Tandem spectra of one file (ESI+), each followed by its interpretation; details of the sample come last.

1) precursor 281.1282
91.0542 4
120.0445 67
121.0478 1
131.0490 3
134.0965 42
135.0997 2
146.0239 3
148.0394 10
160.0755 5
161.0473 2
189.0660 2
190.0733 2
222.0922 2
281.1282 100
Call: [M+H]+ of cyclopeptine (C17H16N2O2); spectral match. CN1C(=O)c2ccccc2N=C(O)C1Cc1ccccc1. Belongs to Organoheterocyclic compounds / Benzodiazepines. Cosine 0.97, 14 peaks. RT = 5.3 min.
Peaks:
- 91.0542 C7H7+ benzyl/tropylium
- 120.0445 C7H6NO+
- 131.0490 C9H7O+
- 134.0965 C9H12N+
- 148.0394 C8H6NO2+
- 160.0755 C10H10NO+
- 189.0660 C10H9N2O2+ from *C1C(O)=Nc2ccccc2C(=O)N1C
- 222.0922 C15H12NO+
- 281.1282 C17H17N2O2+ precursor

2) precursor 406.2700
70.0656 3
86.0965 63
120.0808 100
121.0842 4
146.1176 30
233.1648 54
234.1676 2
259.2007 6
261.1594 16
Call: C22H36N3O4+; most likely C22H35N3O4 as [M+H]+. No structure assigned. Likely class: Polypeptides. RT = 5.1 min.
Peaks:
- 86.0965 C5H12N+
- 120.0808 C8H10N+
- 146.1176 C7H16NO2+
- 233.1648 C14H21N2O+
- 259.2007 C13H27N2O3+
- 261.1594 C15H21N2O2+

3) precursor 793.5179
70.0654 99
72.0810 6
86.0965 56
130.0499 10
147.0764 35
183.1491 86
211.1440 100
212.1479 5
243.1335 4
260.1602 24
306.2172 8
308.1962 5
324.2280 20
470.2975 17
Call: C39H69N8O9+; most likely C39H68N8O9 as [M+H]+. No structure assigned. Likely class: Polypeptides. RT = 4.9 min.
Peaks:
- 70.0654 C4H8N+
- 72.0810 C4H10N+
- 86.0965 C5H12N+
- 130.0499 C5H8NO3+
- 147.0764 C5H11N2O3+
- 183.1491 C10H19N2O+
- 211.1440 C11H19N2O2+
- 243.1335 C11H19N2O4+
- 260.1602 C11H22N3O4+
- 306.2172 C17H28N3O2+
- 308.1962 C16H26N3O3+
- 324.2280 C17H30N3O3+
- 470.2975 C22H40N5O6+

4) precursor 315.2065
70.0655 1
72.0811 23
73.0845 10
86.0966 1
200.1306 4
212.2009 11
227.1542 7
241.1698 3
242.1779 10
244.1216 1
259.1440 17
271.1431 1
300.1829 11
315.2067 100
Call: Tentative composition C19H27N2O2+. RT = 5.2 min.
Peaks:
- 70.0655 C4H8N+
- 72.0811 C4H10N+
- 86.0966 C5H12N+
- 200.1306 C13H16N2+•
- 227.1542 C15H19N2+
- 241.1698 C16H21N2+
- 242.1779 C16H22N2+•
- 259.1440 C15H19N2O2+
- 271.1431 C16H19N2O2+
- 300.1829 C18H24N2O2+•
- 315.2067 C19H27N2O2+ precursor

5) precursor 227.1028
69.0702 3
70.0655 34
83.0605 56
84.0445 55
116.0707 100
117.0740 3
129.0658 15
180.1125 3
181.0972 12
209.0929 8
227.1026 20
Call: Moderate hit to PyroGlu-Pro, O=C1CCC(C(=O)N2CCCC2C(=O)O)N1; C10H14N2O4 as [M+H]+. The formula is firmer than the structure. Class: Carboxylic acids and derivatives. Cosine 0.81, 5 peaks. RT = 5.3 min.
Peaks:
- 70.0655 C4H8N+
- 84.0445 C4H6NO+
- 116.0707 C5H10NO2+
- 181.0972 C9H13N2O2+
- 209.0929 C10H13N2O3+
- 227.1026 C10H15N2O4+ precursor

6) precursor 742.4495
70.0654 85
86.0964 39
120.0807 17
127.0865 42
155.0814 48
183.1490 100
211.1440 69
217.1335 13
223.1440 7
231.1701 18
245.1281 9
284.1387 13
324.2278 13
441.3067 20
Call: C38H60N7O8+; most likely C38H59N7O8 as [M+H]+. No structure assigned. Likely class: Polypeptides. RT = 4.9 min.
Ranked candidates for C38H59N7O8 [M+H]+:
- CCC(C)C(NC(=O)C(NC(=O)C1CCCN1C(=O)C(Cc1ccccc1)NC(=O)C1CCCN1C(=O)CN)C(C)CC)C(=O)NC(C(=O)O)C(C)C: 48%
- CCC(C)C(NC(=O)C1CCCN1C(=O)C(Cc1ccccc1)NC(=O)C1CCCN1C(=O)CN)C(=O)NC(CC(C)C)C(=O)NC(C(=O)O)C(C)C: 12%
- something else: 40%
Peaks:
- 70.0654 C4H8N+
- 86.0964 C5H12N+
- 120.0807 C8H10N+
- 127.0865 C6H11N2O+
- 155.0814 C7H11N2O2+
- 183.1490 C10H19N2O+
- 211.1440 C11H19N2O2+
- 217.1335 C13H17N2O+
- 223.1440 C12H19N2O2+
- 231.1701 C11H23N2O3+
- 245.1281 C14H17N2O2+
- 284.1387 C16H18N3O2+
- 324.2278 C17H30N3O3+
- 441.3067 C22H41N4O5+

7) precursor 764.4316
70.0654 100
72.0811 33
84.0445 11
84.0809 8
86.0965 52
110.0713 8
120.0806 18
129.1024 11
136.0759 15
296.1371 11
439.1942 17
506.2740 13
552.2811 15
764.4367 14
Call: C38H59N7NaO8+; most likely C38H59N7O8 as [M+Na]+. No structure assigned. Likely class: Polypeptides. This ion alone may not settle the call. RT = 4.9 min.
Peaks:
- 70.0654 C4H8N+
- 72.0811 C4H10N+
- 84.0445 C4H6NO+
- 84.0809 C5H10N+
- 86.0965 C5H12N+
- 110.0713 C5H8N3+
- 120.0806 C8H10N+
- 129.1024 C6H13N2O+
- 136.0759 C8H10NO+
- 296.1371 C15H19N3NaO2+
- 764.4367 C38H59N7NaO8+ precursor

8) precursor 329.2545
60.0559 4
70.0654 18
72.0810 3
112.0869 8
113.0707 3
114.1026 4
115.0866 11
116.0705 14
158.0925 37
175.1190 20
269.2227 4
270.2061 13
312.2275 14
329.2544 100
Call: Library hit: C10:0 N-Acyl Arginine; C16H32N4O3; [M+H]+; CCCCCCCCCC(=O)NC(CCCN=C(N)N)C(=O)O. RT = 5.1 min.
Peaks:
- 70.0654 C4H8N+
- 72.0810 C4H10N+
- 112.0869 C5H10N3+
- 113.0707 C5H9N2O+
- 114.1026 C5H12N3+
- 115.0866 C5H11N2O+
- 116.0705 C5H10NO2+
- 158.0925 C6H12N3O2+ from *C(CCCN=C(N)N)C(=O)O
- 175.1190 C6H15N4O2+ from *NC(CCCN=C(N)N)C(=O)O
- 269.2227 C15H29N2O2+
- 270.2061 C15H28NO3+ from *CCCC(NC(=O)CCCCCCCCC)C(=O)O
- 312.2275 C16H30N3O3+
- 329.2544 C16H33N4O3+ precursor

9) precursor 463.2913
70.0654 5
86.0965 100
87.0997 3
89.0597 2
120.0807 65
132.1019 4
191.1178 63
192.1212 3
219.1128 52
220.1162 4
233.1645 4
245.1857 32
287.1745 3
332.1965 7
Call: C24H39N4O5+; most likely C24H38N4O5 as [M+H]+. No structure assigned. Likely class: Polypeptides. RT = 4.7 min.
Ranked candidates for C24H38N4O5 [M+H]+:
- CC(C)CC(NC(=O)C(CC(C)C)NC(=O)C(Cc1ccccc1)NC(=O)C(C)N)C(=O)O (in silico): 14%
- CCC(C)C(NC(=O)C(CC(C)C)NC(=O)C(Cc1ccccc1)NC(=O)C(C)N)C(=O)O (in silico): 4%
- something else: 82%
Peaks:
- 70.0654 C4H8N+
- 86.0965 C5H12N+
- 120.0807 C8H10N+
- 191.1178 C11H15N2O+
- 219.1128 C12H15N2O2+
- 245.1857 C12H25N2O3+
- 332.1965 C18H26N3O3+

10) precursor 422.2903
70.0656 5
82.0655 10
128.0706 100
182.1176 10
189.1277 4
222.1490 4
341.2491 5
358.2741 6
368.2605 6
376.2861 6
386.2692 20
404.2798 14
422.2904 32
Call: Composition C24H40NO5+; not identified further. RT = 5.3 min.
Peaks:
- 70.0656 C4H8N+
- 82.0655 C5H8N+
- 128.0706 C6H10NO2+
- 182.1176 C10H16NO2+
- 189.1277 C13H17O+
- 358.2741 C23H36NO2+
- 376.2861 C23H38NO3+
- 386.2692 C24H36NO3+
- 404.2798 C24H38NO4+
- 422.2904 C24H40NO5+ precursor

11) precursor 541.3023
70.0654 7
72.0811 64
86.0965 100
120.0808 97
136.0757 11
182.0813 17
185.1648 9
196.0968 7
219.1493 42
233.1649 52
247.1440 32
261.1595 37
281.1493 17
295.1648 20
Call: C29H41N4O6+; most likely C29H40N4O6 as [M+H]+. No structure assigned. RT = 5.0 min.
Ranked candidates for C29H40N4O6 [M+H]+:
- CCC(C)C(N)C(=O)NC(Cc1ccccc1)C(=O)NC(C(=O)NC(Cc1ccc(O)cc1)C(=O)O)C(C)C (in silico): 17%
- something else: 83%
Peaks:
- 70.0654 C4H8N+
- 72.0811 C4H10N+
- 86.0965 C5H12N+
- 120.0808 C8H10N+
- 136.0757 C8H10NO+
- 182.0813 C9H12NO3+
- 185.1648 C10H21N2O+
- 196.0968 C10H14NO3+
- 219.1493 C13H19N2O+
- 233.1649 C14H21N2O+
- 247.1440 C14H19N2O2+
- 261.1595 C15H21N2O2+
- 281.1493 C14H21N2O4+
- 295.1648 C15H23N2O4+

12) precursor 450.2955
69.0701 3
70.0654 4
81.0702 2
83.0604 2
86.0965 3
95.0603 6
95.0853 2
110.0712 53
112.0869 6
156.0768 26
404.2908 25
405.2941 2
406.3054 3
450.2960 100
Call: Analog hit: FA 18:2 amide of histidine | [M+H]+ | delta +31.9898 | +O2. Formula C24H39N3O5, [M+H]+. Treat the relationship as a lead only. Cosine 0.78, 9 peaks. RT = 4.9 min.
Peaks:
- 81.0702 C6H9+
- 83.0604 C4H7N2+
- 95.0603 C5H7N2+
- 95.0853 C7H11+
- 110.0712 C5H8N3+
- 112.0869 C5H10N3+
- 156.0768 C6H10N3O2+
- 404.2908 C23H38N3O3+
- 450.2960 C24H40N3O5+ precursor

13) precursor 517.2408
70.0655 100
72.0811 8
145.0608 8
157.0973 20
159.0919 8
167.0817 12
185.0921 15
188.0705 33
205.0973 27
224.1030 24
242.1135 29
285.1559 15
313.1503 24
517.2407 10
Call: C24H33N6O7+; most likely C24H32N6O7 as [M+H]+. No structure assigned. Likely class: Polypeptides. RT = 5.2 min.
Ranked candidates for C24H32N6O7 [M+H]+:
- CC(NC(=O)CNC(=O)C(CO)NC(=O)C1CCCN1)C(=O)NC(Cc1c[nH]c2ccccc12)C(=O)O (in silico): 23%
- something else: 77%
Peaks:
- 70.0655 C4H8N+
- 72.0811 C4H10N+
- 145.0608 C5H9N2O3+
- 157.0973 C7H13N2O2+
- 159.0919 C10H11N2+
- 167.0817 C8H11N2O2+
- 185.0921 C8H13N2O3+
- 188.0705 C11H10NO2+
- 205.0973 C11H13N2O2+
- 224.1030 C10H14N3O3+
- 242.1135 C10H16N3O4+
- 285.1559 C12H21N4O4+
- 313.1503 C13H21N4O5+
- 517.2407 C24H33N6O7+ precursor

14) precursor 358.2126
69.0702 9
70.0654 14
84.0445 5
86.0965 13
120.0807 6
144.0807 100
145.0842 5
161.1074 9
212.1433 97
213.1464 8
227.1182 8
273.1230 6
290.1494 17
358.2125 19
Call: Composition C20H28N3O3+; not identified further. Likely class: Carboxylic acids and derivatives. RT = 4.8 min.
Peaks:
- 69.0702 C5H9+
- 70.0654 C4H8N+
- 84.0445 C4H6NO+
- 86.0965 C5H12N+
- 120.0807 C8H10N+
- 144.0807 C10H10N+
- 161.1074 C10H13N2+
- 212.1433 C15H18N+
- 227.1182 C14H15N2O+
- 273.1230 C15H17N2O3+
- 290.1494 C15H20N3O3+
- 358.2125 C20H28N3O3+ precursor

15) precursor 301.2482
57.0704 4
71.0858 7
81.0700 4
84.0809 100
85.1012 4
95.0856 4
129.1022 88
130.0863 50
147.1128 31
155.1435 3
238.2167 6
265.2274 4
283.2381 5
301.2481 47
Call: Putatively Lys-C10:0 (C16H32N2O3, [M+H]+): CCCCCCCCCC(=O)NC(CCCCN)C(=O)O The isomer C10:0 N-Acyl Lysine (CCCCCCCCCC(=O)NCCCCC(N)C(=O)O) fits about as well. RT = 5.0 min.
Peaks:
- 57.0704 C4H9+
- 71.0858 C5H11+
- 81.0700 C6H9+
- 84.0809 C5H10N+
- 85.1012 C6H13+
- 95.0856 C7H11+
- 129.1022 C6H13N2O+
- 130.0863 C6H12NO2+
- 147.1128 C6H15N2O2+
- 155.1435 C10H19O+
- 238.2167 C15H28NO+
- 265.2274 C16H29N2O+
- 283.2381 C16H31N2O2+
- 301.2481 C16H33N2O3+ precursor

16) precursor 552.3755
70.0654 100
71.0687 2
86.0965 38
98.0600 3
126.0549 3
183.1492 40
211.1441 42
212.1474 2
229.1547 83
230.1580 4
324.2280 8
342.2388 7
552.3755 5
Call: C28H50N5O6+; most likely C28H49N5O6 as [M+H]+. No structure assigned. Likely class: Carboxylic acids and derivatives. RT = 4.7 min.
Ranked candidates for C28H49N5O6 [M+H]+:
- CC(C)CC(N)C(=O)N1CCCC1C(=O)NC(CC(C)C)C(=O)N1CCCC1C(=O)NC(CC(C)C)C(=O)O: 22%
- CCC(C)C(N)C(=O)N1CCCC1C(=O)NC(C(=O)N1CCCC1C(=O)NC(C(=O)O)C(C)CC)C(C)CC (in silico): 14%
- something else: 64%
Peaks:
- 70.0654 C4H8N+
- 86.0965 C5H12N+
- 183.1492 C10H19N2O+
- 211.1441 C11H19N2O2+
- 229.1547 C11H21N2O3+
- 324.2280 C17H30N3O3+
- 342.2388 C17H32N3O4+
- 552.3755 C28H50N5O6+ precursor

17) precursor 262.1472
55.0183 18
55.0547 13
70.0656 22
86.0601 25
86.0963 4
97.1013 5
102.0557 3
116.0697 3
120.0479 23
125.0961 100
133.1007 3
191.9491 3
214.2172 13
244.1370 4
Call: C12H24NO3S+; most likely C12H23NO3S as [M+H]+. No structure assigned. Likely class: Fatty Acyls. RT = 5.3 min.
Peaks:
- 55.0183 C3H3O+
- 55.0547 C4H7+
- 70.0656 C4H8N+
- 86.0601 C4H8NO+
- 86.0963 C5H12N+
- 97.1013 C7H13+
- 120.0479 C4H10NOS+
- 125.0961 C8H13O+

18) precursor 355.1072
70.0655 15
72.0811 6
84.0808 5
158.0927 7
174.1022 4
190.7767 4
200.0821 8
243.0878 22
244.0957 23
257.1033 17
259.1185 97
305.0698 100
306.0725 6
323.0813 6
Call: C14H19N4O5S+; most likely C14H18N4O5S as [M+H]+. No structure assigned. RT = 5.3 min.
Peaks:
- 70.0655 C4H8N+
- 72.0811 C4H10N+
- 84.0808 C5H10N+
- 158.0927 C6H12N3O2+
- 174.1022 C10H12N3+
- 200.0821 C11H10N3O+
- 243.0878 C12H11N4O2+
- 244.0957 C12H12N4O2+•
- 257.1033 C13H13N4O2+
- 259.1185 C13H15N4O2+
- 305.0698 C13H13N4O3S+
- 323.0813 C13H15N4O4S+

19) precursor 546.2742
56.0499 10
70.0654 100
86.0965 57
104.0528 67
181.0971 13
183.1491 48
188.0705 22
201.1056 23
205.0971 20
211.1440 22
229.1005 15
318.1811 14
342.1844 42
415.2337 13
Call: C27H40N5O5S+; most likely C27H39N5O5S as [M+H]+. No structure assigned. RT = 4.7 min.
Ranked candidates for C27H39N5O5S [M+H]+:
- CSCCC(N)C(=O)N1CCCC1C(=O)NC(CC(C)C)C(=O)NC(Cc1c[nH]c2ccccc12)C(=O)O (in silico): 8%
- CCC(C)C(NC(=O)C1CCCN1C(=O)C(N)CCSC)C(=O)NC(Cc1c[nH]c2ccccc12)C(=O)O (in silico): 6%
- something else: 86%
Peaks:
- 56.0499 C3H6N+
- 70.0654 C4H8N+
- 86.0965 C5H12N+
- 104.0528 C4H10NS+
- 181.0971 C9H13N2O2+
- 183.1491 C10H19N2O+
- 188.0705 C11H10NO2+
- 201.1056 C9H17N2OS+
- 205.0971 C11H13N2O2+
- 211.1440 C11H19N2O2+
- 318.1811 C17H24N3O3+
- 415.2337 C22H31N4O4+

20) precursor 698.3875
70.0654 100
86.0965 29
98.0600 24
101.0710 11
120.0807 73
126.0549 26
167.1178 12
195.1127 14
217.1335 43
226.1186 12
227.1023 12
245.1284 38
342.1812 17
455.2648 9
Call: C35H52N7O8+; most likely C35H51N7O8 as [M+H]+. No structure assigned. Likely class: Polypeptides. RT = 4.9 min.
Ranked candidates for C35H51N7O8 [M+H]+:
- CC(C)CC(NC(=O)C(Cc1ccccc1)NC(=O)C1CCCN1C(=O)C1CCCN1)C(=O)NC(CCC(N)=O)C(=O)N1CCCC1C(=O)O (in silico): 11%
- CCC(C)C(NC(=O)C(Cc1ccccc1)NC(=O)C1CCCN1C(=O)C1CCCN1)C(=O)NC(CCC(N)=O)C(=O)N1CCCC1C(=O)O (in silico): 4%
- something else: 85%
Peaks:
- 70.0654 C4H8N+
- 86.0965 C5H12N+
- 98.0600 C5H8NO+
- 101.0710 C4H9N2O+
- 120.0807 C8H10N+
- 126.0549 C6H8NO2+
- 167.1178 C9H15N2O+
- 195.1127 C10H15N2O2+
- 217.1335 C13H17N2O+
- 226.1186 C10H16N3O3+
- 227.1023 C10H15N2O4+
- 245.1284 C14H17N2O2+
- 342.1812 C19H24N3O3+

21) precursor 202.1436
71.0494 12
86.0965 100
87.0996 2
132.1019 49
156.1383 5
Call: C10H20NO3+; most likely C10H19NO3 as [M+H]+. No structure assigned. Likely class: Carboxylic acids and derivatives. RT = 4.6 min.
Peaks:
- 71.0494 C4H7O+
- 86.0965 C5H12N+
- 132.1019 C6H14NO2+
- 156.1383 C9H18NO+

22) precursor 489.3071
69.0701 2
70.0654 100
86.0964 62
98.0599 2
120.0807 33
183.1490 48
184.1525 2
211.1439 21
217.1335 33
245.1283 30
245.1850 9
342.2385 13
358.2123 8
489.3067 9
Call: C26H41N4O5+; most likely C26H40N4O5 as [M+H]+. No structure assigned. Likely class: Polypeptides. RT = 4.7 min.
Ranked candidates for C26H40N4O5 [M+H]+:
- CCC(C)C(NC(=O)C(NC(=O)C1CCCN1C(=O)C(N)Cc1ccccc1)C(C)CC)C(=O)O (in silico): 8%
- CCC(C)C(NC(=O)C1CCCN1C(=O)C(N)Cc1ccccc1)C(=O)NC(CC(C)C)C(=O)O (in silico): 4%
- CCC(C)C(NC(=O)C(CC(C)C)NC(=O)C1CCCN1C(=O)C(N)Cc1ccccc1)C(=O)O (in silico): 3%
- something else: 85%
Peaks:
- 70.0654 C4H8N+
- 86.0964 C5H12N+
- 120.0807 C8H10N+
- 183.1490 C10H19N2O+
- 211.1439 C11H19N2O2+
- 217.1335 C13H17N2O+
- 245.1283 C14H17N2O2+
- 245.1850 C12H25N2O3+
- 342.2385 C17H32N3O4+
- 358.2123 C20H28N3O3+
- 489.3067 C26H41N4O5+ precursor

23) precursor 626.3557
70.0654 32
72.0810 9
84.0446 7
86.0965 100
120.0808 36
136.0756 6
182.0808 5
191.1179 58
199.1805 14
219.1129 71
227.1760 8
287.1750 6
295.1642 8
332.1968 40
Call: Composition C33H48N5O7+; not identified further. RT = 4.8 min.
Peaks:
- 70.0654 C4H8N+
- 72.0810 C4H10N+
- 84.0446 C4H6NO+
- 86.0965 C5H12N+
- 120.0808 C8H10N+
- 136.0756 C8H10NO+
- 182.0808 C9H12NO3+
- 191.1179 C11H15N2O+
- 199.1805 C11H23N2O+
- 219.1129 C12H15N2O2+
- 227.1760 C12H23N2O2+
- 287.1750 C17H23N2O2+
- 295.1642 C15H23N2O4+
- 332.1968 C18H26N3O3+

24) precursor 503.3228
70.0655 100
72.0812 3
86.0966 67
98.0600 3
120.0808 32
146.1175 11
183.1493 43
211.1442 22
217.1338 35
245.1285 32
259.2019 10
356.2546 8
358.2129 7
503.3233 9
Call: C27H43N4O5+; most likely C27H42N4O5 as [M+H]+. No structure assigned. Likely class: Polypeptides. RT = 5.2 min.
Peaks:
- 70.0655 C4H8N+
- 86.0966 C5H12N+
- 120.0808 C8H10N+
- 146.1175 C7H16NO2+
- 183.1493 C10H19N2O+
- 211.1442 C11H19N2O2+
- 217.1338 C13H17N2O+
- 245.1285 C14H17N2O2+
- 259.2019 C13H27N2O3+
- 356.2546 C18H34N3O4+
- 358.2129 C20H28N3O3+
- 503.3233 C27H43N4O5+ precursor

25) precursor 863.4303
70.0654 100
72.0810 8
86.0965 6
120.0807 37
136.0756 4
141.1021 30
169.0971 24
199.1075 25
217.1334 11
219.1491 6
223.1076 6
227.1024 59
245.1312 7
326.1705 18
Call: C43H59N8O11+; most likely C43H58N8O11 as [M+H]+. No structure assigned. Likely class: Polypeptides. RT = 4.6 min.
Peaks:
- 70.0654 C4H8N+
- 72.0810 C4H10N+
- 86.0965 C5H12N+
- 120.0807 C8H10N+
- 136.0756 C8H10NO+
- 141.1021 C7H13N2O+
- 169.0971 C8H13N2O2+
- 199.1075 C9H15N2O3+
- 217.1334 C13H17N2O+
- 219.1491 C13H19N2O+
- 223.1076 C11H15N2O3+
- 227.1024 C10H15N2O4+
- 326.1705 C15H24N3O5+

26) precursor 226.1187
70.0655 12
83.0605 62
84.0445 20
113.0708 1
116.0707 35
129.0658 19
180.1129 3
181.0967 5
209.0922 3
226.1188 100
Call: Composition C10H16N3O3+; not identified further. Likely class: Carboxylic acids and derivatives. RT = 5.3 min.
Peaks:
- 70.0655 C4H8N+
- 83.0605 C4H7N2+
- 84.0445 C4H6NO+
- 116.0707 C5H10NO2+
- 129.0658 C5H9N2O2+
- 180.1129 C9H14N3O+
- 181.0967 C9H13N2O2+
- 209.0922 C10H13N2O3+
- 226.1188 C10H16N3O3+ precursor

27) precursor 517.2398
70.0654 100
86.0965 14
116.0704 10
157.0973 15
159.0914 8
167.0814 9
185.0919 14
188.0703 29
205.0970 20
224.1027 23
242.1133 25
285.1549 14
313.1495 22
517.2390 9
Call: C24H33N6O7+; most likely C24H32N6O7 as [M+H]+. No structure assigned. Likely class: Polypeptides. RT = 4.7 min.
Ranked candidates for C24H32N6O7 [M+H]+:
- CC(NC(=O)CNC(=O)C(CO)NC(=O)C1CCCN1)C(=O)NC(Cc1c[nH]c2ccccc12)C(=O)O (in silico): 23%
- something else: 77%
Peaks:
- 70.0654 C4H8N+
- 86.0965 C5H12N+
- 116.0704 C5H10NO2+
- 157.0973 C7H13N2O2+
- 159.0914 C10H11N2+
- 167.0814 C8H11N2O2+
- 185.0919 C8H13N2O3+
- 188.0703 C11H10NO2+
- 205.0970 C11H13N2O2+
- 224.1027 C10H14N3O3+
- 242.1133 C10H16N3O4+
- 285.1549 C12H21N4O4+
- 313.1495 C13H21N4O5+
- 517.2390 C24H33N6O7+ precursor

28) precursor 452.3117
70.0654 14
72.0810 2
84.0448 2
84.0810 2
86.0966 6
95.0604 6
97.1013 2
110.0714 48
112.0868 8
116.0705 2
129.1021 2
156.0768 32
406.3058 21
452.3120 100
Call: Tentative composition C24H42N3O5+. RT = 5.1 min.
Ranked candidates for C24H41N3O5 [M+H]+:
- O=C(O)CCCCCCCCCCCCCCCCC(=O)NC(Cc1cnc[nH]1)C(=O)O (in silico): 21%
- something else: 79%
Peaks:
- 70.0654 C4H8N+
- 72.0810 C4H10N+
- 84.0810 C5H10N+
- 86.0966 C5H12N+
- 95.0604 C5H7N2+
- 97.1013 C7H13+
- 110.0714 C5H8N3+
- 112.0868 C5H10N3+
- 156.0768 C6H10N3O2+
- 406.3058 C23H40N3O3+
- 452.3120 C24H42N3O5+ precursor

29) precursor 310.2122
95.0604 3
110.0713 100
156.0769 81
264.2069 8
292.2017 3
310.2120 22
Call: Level 2: C10:0 N-Acyl Histidine | C16H27N3O3 | [M+H]+ | C(C)CCCCCCCC(=O)NC(Cc1c[nH]cn1)C(=O)O Could also be His-C10:0 (CCCCCCCCCC(=O)NC(Cc1ncc[nH]1)C(=O)O). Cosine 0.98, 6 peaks. RT = 5.0 min.
Peaks:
- 95.0604 C5H7N2+
- 110.0713 C5H8N3+
- 156.0769 C6H10N3O2+
- 264.2069 C15H26N3O+
- 292.2017 C16H26N3O2+
- 310.2120 C16H28N3O3+ precursor

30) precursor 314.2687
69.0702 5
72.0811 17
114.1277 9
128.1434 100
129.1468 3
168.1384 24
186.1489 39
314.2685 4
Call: Composition C18H36NO3+; not identified further. RT = 5.4 min.
Peaks:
- 69.0702 C5H9+
- 72.0811 C4H10N+
- 114.1277 C7H16N+
- 128.1434 C8H18N+
- 168.1384 C10H18NO+
- 186.1489 C10H20NO2+
- 314.2685 C18H36NO3+ precursor

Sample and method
Organism or sample type: Escherichia coli
Acquired on: Q Exactive
Preparation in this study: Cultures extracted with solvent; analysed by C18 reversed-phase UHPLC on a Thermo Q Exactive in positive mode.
Method: C18 RP-UHPLC positive, Q Exactive
Data set: cheese cultures - Jan 2018
Tags: cheese, bacteria, fungi, untargeted
Accession: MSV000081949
